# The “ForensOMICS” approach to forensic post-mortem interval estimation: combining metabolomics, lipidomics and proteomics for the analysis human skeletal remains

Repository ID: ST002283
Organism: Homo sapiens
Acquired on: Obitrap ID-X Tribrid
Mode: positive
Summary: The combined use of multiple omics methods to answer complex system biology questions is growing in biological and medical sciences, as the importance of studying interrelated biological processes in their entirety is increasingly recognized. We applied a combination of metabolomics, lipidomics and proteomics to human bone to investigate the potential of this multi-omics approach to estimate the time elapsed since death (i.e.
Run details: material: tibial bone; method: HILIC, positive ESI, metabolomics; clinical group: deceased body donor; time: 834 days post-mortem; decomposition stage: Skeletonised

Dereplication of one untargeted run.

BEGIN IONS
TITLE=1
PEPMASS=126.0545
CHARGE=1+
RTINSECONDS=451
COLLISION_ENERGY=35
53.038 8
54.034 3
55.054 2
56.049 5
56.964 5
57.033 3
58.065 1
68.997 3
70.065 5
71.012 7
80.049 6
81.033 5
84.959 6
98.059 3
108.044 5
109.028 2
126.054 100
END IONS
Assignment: The ion is C6H8NO2+.
Peak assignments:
53.038 = C4H5+ (loss of C2H3NO2)
54.034 = C3H4N+ (loss of C3H4O2)
55.054 = C4H7+ (loss of C2HNO2)
56.049 = C3H6N+ (loss of C3H2O2)
57.033 = C3H5O+ (loss of C3H3NO)
68.997 = C3HO2+ (loss of C3H7N)
70.065 = C4H8N+ (loss of C2O2)
71.012 = C3H3O2+ (loss of C3H5N)
80.049 = C5H6N+ (loss of CH2O2)
81.033 = C5H5O+ (loss of CH3NO)
98.059 = C5H8NO+ (loss of CO)
108.044 = C6H6NO+ (loss of H2O)
109.028 = C6H5O2+ (loss of NH3)
126.054 = C6H8NO2+ precursor

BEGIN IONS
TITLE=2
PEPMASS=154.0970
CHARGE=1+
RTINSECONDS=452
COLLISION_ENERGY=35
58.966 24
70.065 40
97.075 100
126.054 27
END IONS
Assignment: Likely formula C7H11N3O ([M+H]+, ion C7H12N3O+).
Ranked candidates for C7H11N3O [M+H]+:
N,4,5-trimethylimidazole-1-carboxamide, CNC(=O)n1cnc(C)c1C: 10%
not listed: 90%
Peak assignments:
70.065 = C4H8N+ (loss of C3H4N2O)
97.075 = C5H9N2+ (loss of C2H3NO)

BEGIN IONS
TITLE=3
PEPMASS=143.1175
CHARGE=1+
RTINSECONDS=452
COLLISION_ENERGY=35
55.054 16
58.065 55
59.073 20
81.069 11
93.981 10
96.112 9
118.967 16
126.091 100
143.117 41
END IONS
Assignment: The ion is C7H15N2O+.
Peak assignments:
55.054 = C4H7+ (loss of C3H8N2O)
58.065 = C3H8N+ (loss of C4H7NO)
81.069 = C6H9+ (loss of CH6N2O)
126.091 = C7H12NO+ (loss of NH3)
143.117 = C7H15N2O+ precursor

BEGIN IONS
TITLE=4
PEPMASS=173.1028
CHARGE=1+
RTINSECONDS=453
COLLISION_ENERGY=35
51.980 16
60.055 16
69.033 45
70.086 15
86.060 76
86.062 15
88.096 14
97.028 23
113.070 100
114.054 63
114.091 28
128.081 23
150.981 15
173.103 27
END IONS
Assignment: Likely formula C6H12N4O2 ([M+H]+, ion C6H13N4O2+). Likely class: Carboxylic acids and derivatives.
Ranked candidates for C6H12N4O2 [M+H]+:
N=C(N)NCCCC(=O)C(N)=O (in silico): 14%
not listed: 86%
Peak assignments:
69.033 = C4H5O+
86.060 = C4H8NO+ (loss of C2H5N3O)
113.070 = C5H9N2O+ (loss of CH4N2O)
114.054 = C5H8NO2+ (loss of CH5N3)
128.081 = C5H10N3O+ (loss of CH3NO)
173.103 = C6H13N4O2+ precursor

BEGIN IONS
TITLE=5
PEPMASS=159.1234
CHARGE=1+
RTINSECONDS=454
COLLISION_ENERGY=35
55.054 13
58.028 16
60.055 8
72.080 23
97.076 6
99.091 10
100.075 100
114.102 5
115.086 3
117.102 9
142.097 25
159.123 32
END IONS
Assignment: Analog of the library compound (CCCCC(=O)NCCCCN=C(N)N); mass difference -56.0626, -C4H8. Ion C6H15N4O+, neutral C6H14N4O. The scaffold is a hypothesis.
Peak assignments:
58.028 = C2H4NO+
72.080 = C4H10N+ (loss of C2H5N3O)
97.076 = C5H9N2+ (loss of CH6N2O)
99.091 = C5H11N2+ (loss of CH4N2O)
100.075 = C5H10NO+ (loss of CH5N3)
114.102 = C5H12N3+ (loss of CH3NO)
115.086 = C5H11N2O+ (loss of CH4N2)
117.102 = C5H13N2O+ (loss of CH2N2)
142.097 = C6H12N3O+ (loss of NH3)
159.123 = C6H15N4O+ precursor

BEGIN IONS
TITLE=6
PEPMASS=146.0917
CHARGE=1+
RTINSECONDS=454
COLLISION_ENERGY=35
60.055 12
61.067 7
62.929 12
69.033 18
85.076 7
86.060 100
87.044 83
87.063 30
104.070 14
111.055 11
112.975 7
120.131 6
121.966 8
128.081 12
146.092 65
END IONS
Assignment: Likely formula C5H11N3O2 ([M+H]+, ion C5H12N3O2+).
Ranked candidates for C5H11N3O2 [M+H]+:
4-guanidinobutanoic acid, NC(N)=NCCCC(=O)O: 40%
4-(hydrazinylmethylideneamino)butanoic acid, NN=CNCCCC(=O)O: 9%
not listed: 51%
Peak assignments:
69.033 = C4H5O+ (loss of CH7N3O)
85.076 = C4H9N2+ (loss of CH3NO2)
86.060 = C4H8NO+ (loss of CH4N2O)
87.044 = C4H7O2+ (loss of CH5N3)
104.070 = C4H10NO2+ (loss of CH2N2)
111.055 = C5H7N2O+ (loss of H2O + NH3)
128.081 = C5H10N3O+ (loss of H2O)
146.092 = C5H12N3O2+ precursor

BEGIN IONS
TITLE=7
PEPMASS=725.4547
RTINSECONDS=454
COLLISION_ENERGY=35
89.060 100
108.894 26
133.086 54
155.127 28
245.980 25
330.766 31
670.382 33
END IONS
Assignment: No confident match or formula.

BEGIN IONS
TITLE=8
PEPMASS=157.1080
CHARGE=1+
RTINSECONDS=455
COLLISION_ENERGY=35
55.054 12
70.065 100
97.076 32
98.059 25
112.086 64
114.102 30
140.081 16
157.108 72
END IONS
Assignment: The ion is C6H13N4O+. Likely class: Carboxylic acids and derivatives.
Ranked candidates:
Arginine, NC(N)=NCCCC(N)C(=O)O as [M+H-H2O]+: 30%
1-carbamimidoylpyrrolidine-2-carboxamide, N=C(N)N1CCCC1C(N)=O as [M+H]+: 7%
3-amino-2-oxopiperidine-1-carboximidamide, N=C(N)N1CCCC(N)C1=O as [M+H]+: 6%
2-amino-4-(3-aminopropyl)-1,4-dihydroimidazol-5-one, NCCCC1N=C(N)NC1=O as [M+H]+: 5%
not listed: 52%
Peak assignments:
55.054 = C4H7+
70.065 = C4H8N+ (loss of C2H5N3O)
97.076 = C5H9N2+ (loss of CH4N2O)
98.059 = C5H8NO+ (loss of CH5N3)
112.086 = C5H10N3+ (loss of CH3NO)
114.102 = C5H12N3+ (loss of HNCO)
140.081 = C6H10N3O+ (loss of NH3)
157.108 = C6H13N4O+ precursor

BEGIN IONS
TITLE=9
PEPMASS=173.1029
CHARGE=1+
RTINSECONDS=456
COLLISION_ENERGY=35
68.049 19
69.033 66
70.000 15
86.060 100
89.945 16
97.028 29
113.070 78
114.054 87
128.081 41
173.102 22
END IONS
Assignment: Likely formula C6H12N4O2 ([M+H]+, ion C6H13N4O2+). Likely class: Carboxylic acids and derivatives.
Ranked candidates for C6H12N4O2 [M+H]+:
N=C(N)NCCCC(=O)C(N)=O (in silico): 14%
not listed: 86%
Peak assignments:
68.049 = C4H6N+
69.033 = C4H5O+
86.060 = C4H8NO+ (loss of C2H5N3O)
113.070 = C5H9N2O+ (loss of CH4N2O)
114.054 = C5H8NO2+ (loss of CH5N3)
128.081 = C5H10N3O+ (loss of CH3NO)
173.102 = C6H13N4O2+ precursor

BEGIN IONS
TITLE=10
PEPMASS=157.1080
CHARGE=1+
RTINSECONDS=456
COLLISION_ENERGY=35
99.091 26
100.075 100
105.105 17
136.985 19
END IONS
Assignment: The ion is C6H13N4O+.
Peak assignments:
99.091 = C5H11N2+ (loss of CH2N2O)
100.075 = C5H10NO+ (loss of CH3N3)

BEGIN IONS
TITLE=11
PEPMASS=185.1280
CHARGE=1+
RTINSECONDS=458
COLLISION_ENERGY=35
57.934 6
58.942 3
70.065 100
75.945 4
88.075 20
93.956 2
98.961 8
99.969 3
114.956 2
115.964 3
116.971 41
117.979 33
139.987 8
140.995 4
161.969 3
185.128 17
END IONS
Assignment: Likely formula C9H16N2O2 ([M+H]+, ion C9H17N2O2+). Likely class: Carboxylic acids and derivatives.
Ranked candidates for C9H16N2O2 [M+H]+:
morpholin-4-yl(pyrrolidin-2-yl)methanone, O=C(C1CCCN1)N1CCOCC1: 28%
not listed: 72%
Peak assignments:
70.065 = C4H8N+
88.075 = C4H10NO+ (loss of C5H7NO)
185.128 = C9H17N2O2+ precursor

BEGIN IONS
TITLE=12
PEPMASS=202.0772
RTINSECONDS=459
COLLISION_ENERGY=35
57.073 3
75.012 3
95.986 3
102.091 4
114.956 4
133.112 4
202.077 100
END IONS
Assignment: No annotation.

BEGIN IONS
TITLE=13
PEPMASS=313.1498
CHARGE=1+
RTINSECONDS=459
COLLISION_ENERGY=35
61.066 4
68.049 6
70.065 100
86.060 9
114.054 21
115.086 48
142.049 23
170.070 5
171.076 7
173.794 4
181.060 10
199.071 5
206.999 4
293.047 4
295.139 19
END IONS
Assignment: The ion is C13H21N4O5+. Likely class: Carboxylic acids and derivatives.
Peak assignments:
68.049 = C4H6N+
70.065 = C4H8N+
86.060 = C4H8NO+
114.054 = C5H8NO2+
115.086 = C5H11N2O+
142.049 = C6H8NO3+
170.070 = C10H8N3+
171.076 = C7H11N2O3+
181.060 = C8H9N2O3+
199.071 = C8H11N2O4+
295.139 = C13H19N4O4+ (loss of H2O)

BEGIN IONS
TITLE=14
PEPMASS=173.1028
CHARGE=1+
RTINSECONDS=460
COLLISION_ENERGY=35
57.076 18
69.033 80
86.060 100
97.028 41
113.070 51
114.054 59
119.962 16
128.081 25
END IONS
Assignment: Likely formula C6H12N4O2 ([M+H]+, ion C6H13N4O2+). Likely class: Carboxylic acids and derivatives.
Ranked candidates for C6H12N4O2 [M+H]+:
N=C(N)NCCCC(=O)C(N)=O (in silico): 14%
not listed: 86%
Peak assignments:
69.033 = C4H5O+
86.060 = C4H8NO+ (loss of C2H5N3O)
113.070 = C5H9N2O+ (loss of CH4N2O)
114.054 = C5H8NO2+ (loss of CH5N3)
128.081 = C5H10N3O+ (loss of CH3NO)

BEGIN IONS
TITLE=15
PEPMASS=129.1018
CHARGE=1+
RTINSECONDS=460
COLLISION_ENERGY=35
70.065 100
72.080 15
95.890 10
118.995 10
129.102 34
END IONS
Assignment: The ion is C6H13N2O+. Likely class: Carboxylic acids and derivatives. Possibly formed in the source.
Peak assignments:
70.065 = C4H8N+ (loss of C2H5NO)
72.080 = C4H10N+ (loss of C2H3NO)
129.102 = C6H13N2O+ precursor

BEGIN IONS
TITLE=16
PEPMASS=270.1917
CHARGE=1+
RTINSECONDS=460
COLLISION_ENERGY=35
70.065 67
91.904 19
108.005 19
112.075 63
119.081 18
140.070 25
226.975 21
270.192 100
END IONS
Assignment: Likely formula C12H23N5O2 ([M+H]+, ion C12H24N5O2+). Likely class: Carboxylic acids and derivatives.
Ranked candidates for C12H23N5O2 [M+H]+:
CC(=O)N1CCCC1C(=O)NCCCCNC(=N)N (in silico): 14%
not listed: 86%
Peak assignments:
70.065 = C4H8N+
112.075 = C6H10NO+
119.081 = C4H11N2O2+
140.070 = C7H10NO2+
270.192 = C12H24N5O2+ precursor

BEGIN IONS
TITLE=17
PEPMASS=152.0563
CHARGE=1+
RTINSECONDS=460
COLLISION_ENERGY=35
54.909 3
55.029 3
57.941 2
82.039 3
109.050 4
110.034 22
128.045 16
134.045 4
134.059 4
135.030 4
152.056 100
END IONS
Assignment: The ion is C5H6N5O+. Likely class: Imidazopyrimidines.
Peak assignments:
55.029 = C2H3N2+ (loss of C3H3N3O)
82.039 = C3H4N3+ (loss of C2H2N2O)
109.050 = C4H5N4+ (loss of HNCO)
110.034 = C4H4N3O+ (loss of CH2N2)
134.045 = C5H4N5+ (loss of H2O)
135.030 = C5H3N4O+ (loss of NH3)
152.056 = C5H6N5O+ precursor

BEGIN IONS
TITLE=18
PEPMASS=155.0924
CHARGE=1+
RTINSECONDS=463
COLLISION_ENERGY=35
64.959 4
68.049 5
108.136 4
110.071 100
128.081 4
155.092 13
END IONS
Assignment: The ion is C6H11N4O+.
Peak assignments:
68.049 = C4H6N+ (loss of C2H5N3O)
110.071 = C5H8N3+ (loss of CH3NO)
128.081 = C5H10N3O+ (loss of HCN)
155.092 = C6H11N4O+ precursor

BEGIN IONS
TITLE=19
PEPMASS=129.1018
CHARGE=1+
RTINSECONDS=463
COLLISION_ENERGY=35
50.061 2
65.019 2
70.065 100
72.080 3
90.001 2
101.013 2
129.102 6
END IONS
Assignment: The ion is C6H13N2O+. Possibly formed in the source.
Peak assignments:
70.065 = C4H8N+ (loss of C2H5NO)
129.102 = C6H13N2O+ precursor

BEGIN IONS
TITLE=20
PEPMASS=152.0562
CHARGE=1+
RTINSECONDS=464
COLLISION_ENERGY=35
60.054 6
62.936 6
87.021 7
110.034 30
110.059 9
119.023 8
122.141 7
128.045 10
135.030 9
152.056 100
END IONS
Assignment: The ion is C5H6N5O+.
Peak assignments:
110.034 = C4H4N3O+ (loss of CH2N2)
110.059 = C4H6N4+•
135.030 = C5H3N4O+ (loss of NH3)
152.056 = C5H6N5O+ precursor
